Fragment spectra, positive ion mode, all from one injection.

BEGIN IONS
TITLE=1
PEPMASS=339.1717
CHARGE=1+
67.0172 9 C4H3O+
69.0694 14 C5H9+
79.0536 6 C6H7+
99.0627 6
128.0478 7
129.0699 23 C10H9+
130.0656 41 C9H8N+
132.0766 6
140.0699 8 C7H10NO2+
143.0802 14 C6H11N2O2+
144.0800 19 C10H10N+
154.0650 66 C11H8N+
155.0721 21 C11H9N+•
156.0800 39 C11H10N+
168.0805 64 C12H10N+
169.0882 31 C12H11N+•
169.0984 29
170.0975 10
171.0911 9
171.1174 6
181.1001 7 C14H13+
182.0964 10 C13H12N+
183.1035 70 C13H13N+•
195.0929 6
196.1124 11 C14H14N+
197.1145 6
198.1274 100 C14H16N+
199.0859 33 C12H11N2O+
END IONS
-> Likely formula C20H22N2O3 ([M+H]+, ion C20H23N2O3+). Elutes at 7.2 min.
Ranked candidates for C20H22N2O3 [M+H]+: CC(=O)C1=C(O)C(Cc2c[nH]c3cccc(CC=C(C)C)c23)N=C1O, p=0.30 | CC(O)=C1C(=O)C2C3C4CNc5cccc(c54)CC3C(C)(C)N2C1=O, p=0.15 | CC(=O)C1=C(O)C2c3c[nH]c4cccc(c34)CC2C(C)(C)N(C)C1=O, p=0.06 | something else, p=0.49

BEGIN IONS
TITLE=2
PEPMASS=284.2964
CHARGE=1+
43.0170 65 C2H3O+
43.0540 12 C3H7+
44.0495 8 C2H6N+
45.0334 4 C2H5O+
46.0279 6 CH4NO+
55.0536 6 C4H7+
57.0328 9 C3H5O+
57.0694 37 C4H9+
58.0652 11 C3H8N+
67.0534 20 C5H7+
69.0689 17 C5H9+
70.0643 26 C4H8N+
71.0853 33 C5H11+
74.0586 8
81.0697 38 C6H9+
83.0853 32 C6H11+
85.1013 5 C6H13+
95.0841 25
98.0959 27 C6H12N+
102.0929 9
109.1018 26 C8H13+
109.1424 3
146.0946 4
193.1937 8
224.0932 9
226.2561 4
266.2839 83 C18H36N+ loss of H2O
284.2943 100 C18H38NO+ precursor
END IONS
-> Likely formula C18H37NO ([M+H]+, ion C18H38NO+). Elutes at 7.4 min.

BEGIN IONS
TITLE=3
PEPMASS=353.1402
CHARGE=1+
91.0531 3
115.0528 3
121.0639 10 C8H9O+
131.0495 4
145.0284 20 C9H5O2+
147.0434 17 C9H7O2+
163.0382 11 C9H7O3+
191.0337 19 C10H7O4+
201.0700 3
209.0966 8 C15H13O+
219.0807 18 C16H11O+
237.0915 10 C16H13O2+
265.0861 100 C17H13O3+ loss of C4H8O2
END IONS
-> The ion is C21H21O5+. Elutes at 7.5 min.

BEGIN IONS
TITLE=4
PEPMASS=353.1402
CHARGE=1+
77.0382 16 C6H5+
89.0385 59 C7H5+
91.0533 31 C7H7+
103.0536 11 C8H7+
105.0333 33 C7H5O+
107.0483 44 C7H7O+
115.0534 66 C9H7+
117.0326 37 C8H5O+
119.0490 41 C8H7O+
128.0608 9
131.0494 47 C9H7O+
145.0286 71 C9H5O2+
147.0435 100 C9H7O2+
165.0691 16 C13H9+
166.0775 11 C13H10+•
178.0772 16 C14H10+•
181.1010 6 C14H13+
191.0859 62 C15H11+
193.1001 5 C15H13+
194.0738 24
201.0695 29 C16H9+
202.0774 23 C16H10+•
203.0844 6 C16H11+
209.0968 12
218.0727 6
219.0801 51 C16H11O+
237.0892 7 C16H13O2+
265.0874 7
END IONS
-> The ion is C21H21O5+. Elutes at 7.5 min.

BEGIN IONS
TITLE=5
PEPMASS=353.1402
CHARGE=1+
121.0638 8 C8H9O+
145.0267 4
147.0438 3
163.0368 3
191.0337 33 C10H7O4+
265.0856 100 C17H13O3+ loss of C4H8O2
293.0799 5 C18H13O4+ loss of C3H8O
311.0912 22 C18H15O5+ loss of C3H6
353.1430 5
END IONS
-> Ion formula probably C21H21O5+. Elutes at 7.6 min.

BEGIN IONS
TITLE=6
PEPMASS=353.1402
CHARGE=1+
115.0541 3
117.0325 3
119.0486 5 C8H7O+
121.0642 10 C8H9O+
131.0489 6 C9H7O+
145.0287 32 C9H5O2+
147.0433 23 C9H7O2+
163.0389 20 C9H7O3+
191.0336 26 C10H7O4+
198.1288 5
209.0967 5
219.0812 14
237.0912 16 C16H13O2+
265.0861 100 C17H13O3+ loss of C4H8O2
266.0901 4
END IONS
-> Likely formula C21H20O5 ([M+H]+, ion C21H21O5+). Elutes at 7.6 min.
Ranked candidates for C21H20O5 [M+H]+: Flavipesin A, CCCOC(=O)C1(Cc2ccccc2)OC(=O)C(O)=C1c1ccccc1, p=0.11 | CC(C)OC(=O)C(Cc1ccccc1)c1c(O)c2ccccc2oc1=O, p=0.07 | CC(C)OC(=O)C1(Cc2ccccc2)OC(=O)C(O)=C1c1ccccc1 (in silico), p=0.04 | CC(C)OC(=O)C1(Cc2ccccc2)OC(=O)C(=Cc2ccccc2)O1 (in silico), p=0.04 | something else, p=0.74

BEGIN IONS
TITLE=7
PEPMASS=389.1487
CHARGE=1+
44.0480 55
44.0609 11
60.0439 100 C2H6NO+
60.0786 4
83.0860 20 C6H11+
107.0761 40
146.0592 51 C9H8NO+
196.9486 8
211.1501 20
372.0492 34
END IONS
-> The ion is C21H22N2NaO4+. This ion alone may not settle the call. Elutes at 7.6 min.

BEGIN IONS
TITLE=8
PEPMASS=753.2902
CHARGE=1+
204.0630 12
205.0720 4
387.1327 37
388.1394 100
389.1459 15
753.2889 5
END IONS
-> Not annotated. Elutes at 8.1 min.

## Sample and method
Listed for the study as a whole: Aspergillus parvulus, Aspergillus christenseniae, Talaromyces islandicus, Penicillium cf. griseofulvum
Acquired on: 6545 Q-TOF LC/MS
Study: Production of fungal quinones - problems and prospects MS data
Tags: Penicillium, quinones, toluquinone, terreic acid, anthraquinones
